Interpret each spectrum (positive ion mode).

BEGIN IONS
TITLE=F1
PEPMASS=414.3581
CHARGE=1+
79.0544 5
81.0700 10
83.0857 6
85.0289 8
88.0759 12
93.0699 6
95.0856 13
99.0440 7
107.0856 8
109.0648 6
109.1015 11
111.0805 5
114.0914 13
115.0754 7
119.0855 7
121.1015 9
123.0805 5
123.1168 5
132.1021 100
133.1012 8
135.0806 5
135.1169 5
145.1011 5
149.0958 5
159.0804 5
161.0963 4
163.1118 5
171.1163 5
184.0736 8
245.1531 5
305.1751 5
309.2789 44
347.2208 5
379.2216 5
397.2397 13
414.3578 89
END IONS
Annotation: The ion is C24H48NO4+. Retention time: 608 s.
Fragment ions: 79.0544: C6H7+; 81.0700: C6H9+; 83.0857: C6H11+; 85.0289: C4H5O2+; 88.0759: C4H10NO+; 93.0699: C7H9+; 95.0856: C7H11+; 99.0440: C5H7O2+; 107.0856: C8H11+; 109.0648: C7H9O+; 109.1015: C8H13+; 111.0805: C7H11O+; 114.0914: C6H12NO+; 115.0754: C6H11O2+; 119.0855: C9H11+; 121.1015: C9H13+; 123.0805: C8H11O+; 123.1168: C9H15+; 132.1021: C6H14NO2+; 133.1012: C10H13+; 135.0806: C9H11O+; 135.1169: C10H15+; 145.1011: C11H13+; 149.0958: C10H13O+; 159.0804: C11H11O+; 161.0963: C11H13O+; 163.1118: C11H15O+; 171.1163: C13H15+; 309.2789: C20H37O2+; 414.3578: C24H48NO4+ (precursor)

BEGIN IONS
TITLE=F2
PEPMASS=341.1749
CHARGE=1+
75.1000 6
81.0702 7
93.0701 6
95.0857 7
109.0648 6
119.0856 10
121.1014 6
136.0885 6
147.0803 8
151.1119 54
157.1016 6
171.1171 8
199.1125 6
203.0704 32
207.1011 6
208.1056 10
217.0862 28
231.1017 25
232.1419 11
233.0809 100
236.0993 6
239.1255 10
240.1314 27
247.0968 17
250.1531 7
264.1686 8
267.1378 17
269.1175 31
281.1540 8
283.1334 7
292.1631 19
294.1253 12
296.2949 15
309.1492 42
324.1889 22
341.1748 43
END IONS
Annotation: The ion is C21H25O4+. Retention time: 608 s.
Fragment ions: 81.0702: C6H9+; 93.0701: C7H9+; 95.0857: C7H11+; 109.0648: C7H9O+; 119.0856: C9H11+; 121.1014: C9H13+; 147.0803: C10H11O+; 151.1119: C10H15O+; 157.1016: C12H13+; 171.1171: C13H15+; 199.1125: C14H15O+; 203.0704: C12H11O3+; 207.1011: C12H15O3+; 217.0862: C13H13O3+; 231.1017: C14H15O3+; 233.0809: C13H13O4+; 247.0968: C14H15O4+ loss of C7H10; 267.1378: C18H19O2+ loss of C3H6O2; 269.1175: C17H17O3+ loss of C4H8O; 281.1540: C19H21O2+ loss of C2H4O2; 283.1334: C18H19O3+ loss of C3H6O; 294.1253: C19H18O3+•; 309.1492: C20H21O3+ loss of CH4O; 341.1748: C21H25O4+ (precursor)

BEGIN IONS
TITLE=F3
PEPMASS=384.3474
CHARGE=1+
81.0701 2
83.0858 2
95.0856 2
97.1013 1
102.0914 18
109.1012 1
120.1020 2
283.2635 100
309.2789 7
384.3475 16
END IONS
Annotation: Best ion formula, uncertain: C23H46NO3+. Retention time: 611 s.
Fragment ions: 102.0914: C5H12NO+; 283.2635: C18H35O2+; 309.2789: C20H37O2+ loss of C3H9NO; 384.3475: C23H46NO3+ (precursor)
Structure candidates for C23H45NO3 [M+H]+, most likely first: 2-[2-hydroxyethyl(methyl)amino]ethyl (Z)-octadec-9-enoate, CCCCCCCCC=CCCCCCCCC(=O)OCCN(C)CCO, p=0.10; Serinolamide A, CCCCCCCCCCCCCC=CCCC(=O)N(C)C(CO)COC, p=0.03; none of these, p=0.87

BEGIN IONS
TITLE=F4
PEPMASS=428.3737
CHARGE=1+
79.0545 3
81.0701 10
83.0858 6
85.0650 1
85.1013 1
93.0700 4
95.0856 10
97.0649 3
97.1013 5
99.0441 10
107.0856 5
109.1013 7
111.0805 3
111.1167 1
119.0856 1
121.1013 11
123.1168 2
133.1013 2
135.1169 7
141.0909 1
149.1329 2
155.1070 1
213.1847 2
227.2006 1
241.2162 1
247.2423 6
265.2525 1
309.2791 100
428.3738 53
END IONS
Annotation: The ion is C25H50NO4+. Retention time: 612 s.
Fragment ions: 81.0701: C6H9+; 83.0858: C6H11+; 95.0856: C7H11+; 97.1013: C7H13+; 99.0441: C5H7O2+; 107.0856: C8H11+; 109.1013: C8H13+; 121.1013: C9H13+; 135.1169: C10H15+; 309.2791: C20H37O2+; 428.3738: C25H50NO4+ (precursor)

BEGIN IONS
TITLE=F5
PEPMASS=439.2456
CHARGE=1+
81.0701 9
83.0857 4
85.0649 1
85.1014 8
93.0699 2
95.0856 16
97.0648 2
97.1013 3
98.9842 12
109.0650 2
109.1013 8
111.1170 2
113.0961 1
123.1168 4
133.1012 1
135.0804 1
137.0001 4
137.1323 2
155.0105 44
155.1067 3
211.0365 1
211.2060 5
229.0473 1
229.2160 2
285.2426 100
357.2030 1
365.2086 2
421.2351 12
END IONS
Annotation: The ion is C20H40O8P+. Likely class: Glycerophospholipids. Retention time: 614 s.
Fragment ions: 81.0701: C6H9+; 85.1014: C6H13+; 95.0856: C7H11+; 98.9842: H4O4P+; 109.1013: C8H13+; 123.1168: C9H15+; 137.0001: C3H6O4P+; 155.0105: C3H8O5P+; 211.2060: C14H27O+; 285.2426: C17H33O3+; 421.2351: C20H38O7P+ loss of H2O

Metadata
Source given for the study: Ocean Environmental Samples
Acquired on: Q Exactive
Method: Q Exactive LC-MS
Study: 220420 PlumesBlooms EnvMetabOrbi
Accession: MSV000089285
